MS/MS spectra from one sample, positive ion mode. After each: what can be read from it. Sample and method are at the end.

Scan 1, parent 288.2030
strong (>30%): 70.0655 [C4H8N+] 86.0966 [C5H12N+] 100.0758 [C5H10NO+] 175.1192 [C6H15N4O2+] 288.2030 [C12H26N5O3+ (precursor)]
medium (5-30%): 60.0561 72.0812 [C4H10N+] 84.0810 [C5H10N+] 110.0714 112.0872 [C5H10N3+] 115.0869 [C5H11N2O+] 116.0707 [C5H10NO2+] 129.1025 [C6H13N2O+] 156.1134 [C7H14N3O+] 158.0927 [C6H12N3O2+] 171.1494 271.1766
weak (<5%): 84.0447 [C4H6NO+] 130.0977 [C5H12N3O+] 172.1532 199.9900 253.1661 [C12H21N4O2+]
Interpretation: [M+H]+ of isoleucylarginine (C12H25N5O3); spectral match. CCC(C)C(N)C(=O)NC(CCCN=C(N)N)C(=O)O A positional isomer or stereoisomer could give the same spectrum. Class: Organic acids and derivatives > Carboxylic acids and derivatives. It comes off at 0.3 min.

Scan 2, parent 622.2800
strong (>30%): 70.0657 [C4H8N+] 102.0552 [C4H8NO2+] 120.0810 [C8H10N+]
medium (5-30%): 71.0130 [C3H3O2+] 72.0810 [C4H10N+] 84.0446 [C4H6NO+] 84.0812 [C5H10N+] 86.0966 [C5H12N+] 110.0717 [C5H8N3+] 129.1022 [C6H13N2O+] 136.0759 [C8H10NO+] 168.0768 [C7H10N3O2+] 169.0606 [C7H9N2O3+] 171.0993 171.1130 [C8H15N2O2+] 277.1178 [C14H17N2O4+] 288.1363 316.1301 316.9530 439.8703
Interpretation: Ion C27H40N7O10+, likely [M+H]+ of C27H39N7O10; structure open. Confidence 0.94. It comes off at 2.1 min.
Candidates for C27H39N7O10 [M+H]+, with the chance of each: CC(NC(=O)C(C)NC(=O)C(CCC(=O)O)NC(=O)C(Cc1ccccc1)NC(=O)CNC(=O)C(N)CCC(N)=O)C(=O)O (in silico) (11%); none of these (89%)

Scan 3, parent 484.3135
strong (>30%): 70.0655 [C4H8N+] 86.0966 [C5H12N+] 169.0974 [C8H13N2O2+] 282.1812 [C14H24N3O3+]
medium (5-30%): 72.0812 [C4H10N+] 84.0445 [C4H6NO+] 84.0810 [C5H10N+] 102.0550 [C4H8NO2+] 110.0714 [C5H8N3+] 120.0810 [C8H10N+] 129.1024 [C6H13N2O+] 136.0759 [C8H10NO+] 141.1023 [C7H13N2O+] 157.1338 [C8H17N2O+] 183.1493 [C10H19N2O+] 185.1283 [C9H17N2O2+] 203.1392 [C9H19N2O3+] 211.1445 [C11H19N2O2+] 300.1918 [C14H26N3O4+] 367.2708 [C19H35N4O3+] 371.2290 [C17H31N4O5+] 484.3164 [C23H42N5O6+ (precursor)]
Interpretation: Ion C23H42N5O6+, likely [M+H]+ of C23H41N5O6; structure open. Confidence 0.94. It comes off at 2.8 min.
Candidates for C23H41N5O6 [M+H]+, with the chance of each: CCC(C)C(N)C(=O)N1CCCC1C(=O)NC(C)C(=O)NC(C(=O)NC(C)C(=O)O)C(C)CC (in silico) (9%); CCC(C)C(NC(=O)C(C)NC(=O)C1CCCN1C(=O)C(N)CC(C)C)C(=O)NC(C)C(=O)O (in silico) (3%); none of these (88%)

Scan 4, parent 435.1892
strong (>30%): 70.0655 [C4H8N+] 86.0966 [C5H12N+] 435.1893 [C23H28N2NaO5+ (precursor)]
medium (5-30%): 72.0811 [C4H10N+] 84.0444 [C4H6NO+] 84.0810 [C5H10N+] 110.0711 120.0811 [C8H10N+] 129.1024 [C6H13N2O+] 201.1237 [C9H17N2O3+]
weak (<5%): 56.0499 60.0447 74.0607 87.0999 101.0701 102.0550 136.0756 [C8H10NO+] 155.0815 159.0911 [C10H11N2+] 173.1285 181.1889 199.1802
Interpretation: Ion C23H28N2NaO5+, likely [M+Na]+ of C23H28N2O5; structure open. Class: Cinnamic acids and derivatives. Another ion of the same compound would help confirm this. Confidence 0.91. It comes off at 3.5 min.

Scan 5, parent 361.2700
strong (>30%): 67.0547 [C5H7+] 69.0703 [C5H9+] 79.0545 [C6H7+] 81.0701 [C6H9+] 91.0543 [C7H7+] 93.0700 [C7H9+] 95.0857 [C7H11+] 105.0699 [C8H9+] 107.0859 [C8H11+] 119.0857 [C9H11+] 121.1015 [C9H13+] 131.0856 [C10H11+] 133.1013 [C10H13+] 337.2063
medium (5-30%): 55.0547 [C4H7+] 57.0340 [C3H5O+] 117.0700 [C9H9+] 129.0547 [C6H9O3+] 147.1173 [C11H15+] 157.1017 [C12H13+] 203.1799 [C15H23+] 319.1949
Interpretation: Level 4: C21H38NaO3+. It comes off at 5.9 min.

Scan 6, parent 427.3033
strong (>30%): 115.0367 [C3H8NaO3+] 427.3040 [C22H44NaO6+ (precursor)]
weak (<5%): 50.0790 53.9659 85.0285 [C4H5O2+] 95.0856 [C7H11+] 104.1069 279.3080 335.2576
Interpretation: Ion C22H44NaO6+, likely [M+Na]+ of C22H44O6; structure open. Confidence 0.95. It comes off at 6.3 min.

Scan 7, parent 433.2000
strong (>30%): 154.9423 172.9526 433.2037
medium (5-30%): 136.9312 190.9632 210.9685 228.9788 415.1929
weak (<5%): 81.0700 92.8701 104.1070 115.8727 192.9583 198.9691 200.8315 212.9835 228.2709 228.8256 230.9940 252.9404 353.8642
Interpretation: Unknown. It comes off at 6.3 min.

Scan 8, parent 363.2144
strong (>30%): 123.0439 [C7H7O2+] 363.2150 [C21H31O5+ (precursor)]
medium (5-30%): 69.0701 [C5H9+] 149.0598 [C9H9O2+] 163.0758 [C10H11O2+]
weak (<5%): 60.9318 118.1392 261.7090
Interpretation: The ion is C21H31O5+. Confidence 1.00. It comes off at 6.8 min.

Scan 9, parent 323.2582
strong (>30%): 323.2583 [C20H35O3+ (precursor)]
medium (5-30%): 55.0548 [C4H7+] 67.0546 [C5H7+] 69.0703 [C5H9+] 79.0549 [C6H7+] 81.0701 [C6H9+] 83.0862 [C6H11+] 95.0857 [C7H11+] 107.0859 [C8H11+] 109.1016 [C8H13+] 121.1013 [C9H13+] 123.1170 [C9H15+] 151.1118 [C10H15O+] 305.2482 [C20H33O2+]
weak (<5%): 87.9459
Interpretation: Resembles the [M+H]+ spectrum of FA 20:3 (m/z 307.2632); the precursor differs by +O. That gives C20H34O3 ([M+H]+). The scaffold is a hypothesis. It comes off at 7.9 min.

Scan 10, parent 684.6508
strong (>30%): 60.0450 [C2H6NO+] 264.2690 [C18H34N+] 282.2795 [C18H36NO+] 666.6405 [C42H84NO4+]
medium (5-30%): 56.0500 [C3H6N+] 57.0704 [C4H9+] 67.0547 [C5H7+] 69.0703 [C5H9+] 81.0703 [C6H9+] 83.0858 [C6H11+] 86.0603 [C4H8NO+] 93.0702 [C7H9+] 95.0857 [C7H11+] 97.1016 [C7H13+] 121.1013 [C9H13+] 252.2691 [C17H34N+] 265.2516 270.2795 [C17H36NO+] 283.2826 300.2896 [C18H38NO2+] 648.6354 667.6474
Interpretation: The ion is C42H86NO5+. Class: Sphingolipids. Confidence 1.00. It comes off at 9.0 min.

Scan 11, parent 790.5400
strong (>30%): 184.0736 [C5H15NO4P+]
medium (5-30%): 67.0547 [C5H7+] 69.0704 [C5H9+] 79.0545 [C6H7+] 81.0702 [C6H9+] 83.0858 [C6H11+] 86.0967 [C5H12N+] 91.0545 [C7H7+] 93.0703 [C7H9+] 95.0859 [C7H11+] 109.1017 [C8H13+] 185.0774 649.5247
weak (<5%): 55.0548 [C4H7+] 57.0704 [C4H9+] 97.1014 [C7H13+] 105.0703 [C8H9+] 107.0858 121.1015 [C9H13+] 125.0000 135.1171 [C10H15+] 605.5512 [C39H73O4+]
Interpretation: The ion is C45H77NO8P+. Class: Glycerophospholipids. Confidence 1.00. It comes off at 9.0 min.

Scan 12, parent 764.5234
strong (>30%): 57.0705 [C4H9+] 67.0547 [C5H7+] 71.0859 [C5H11+] 79.0545 [C6H7+] 81.0701 [C6H9+] 91.0545 [C7H7+] 95.0856 [C7H11+] 184.0737 [C5H15NO4P+] 623.5065 [C41H67O4+]
medium (5-30%): 69.0702 [C5H9+] 83.0859 [C6H11+] 85.1014 [C6H13+] 93.0700 [C7H9+] 97.1013 [C7H13+] 105.0699 [C8H9+] 109.1015 [C8H13+] 117.0703 [C9H9+] 119.0857 [C9H11+] 131.0857 [C10H11+] 143.0856 [C11H11+] 185.0771 624.5082
Interpretation: The ion is C43H75NO8P+. Class: Glycerophospholipids. Confidence 0.99. It comes off at 9.0 min.

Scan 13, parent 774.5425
strong (>30%): 67.0547 [C5H7+] 91.0544 [C7H7+] 93.0702 [C7H9+] 184.0738 [C5H15NO4P+] 385.2753 [C25H37O3+]
medium (5-30%): 55.0549 [C4H7+] 59.0497 [C3H7O+] 61.9962 71.0758 79.0544 [C6H7+] 81.0702 [C6H9+] 95.0858 [C7H11+] 105.0702 [C8H9+] 107.0858 [C8H11+] 114.1551 119.0852 [C9H11+] 121.1021 [C9H13+] 133.1015 [C10H13+] 292.2990 306.7877 390.2778 [C20H41NO4P+] 499.7928
Interpretation: The ion is C45H77NO7P+. Class: Glycerophospholipids. Confidence 0.94. It comes off at 9.1 min.

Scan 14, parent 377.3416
strong (>30%): 57.0704 [C4H9+] 71.0860 [C5H11+] 377.3422 [C25H45O2+ (precursor)]
medium (5-30%): 85.1013 [C6H13+] 111.0444 [C6H7O2+] 144.0838
weak (<5%): 105.0957
Interpretation: The ion is C25H45O2+. Class: Phenols. Confidence 1.00. It comes off at 9.3 min.

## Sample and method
Sample origin: Mus musculus
Mass spectrometer: Q Exactive
Run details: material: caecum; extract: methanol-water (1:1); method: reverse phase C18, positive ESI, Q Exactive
Data set: ABX 3D Mouse Plates 1-16
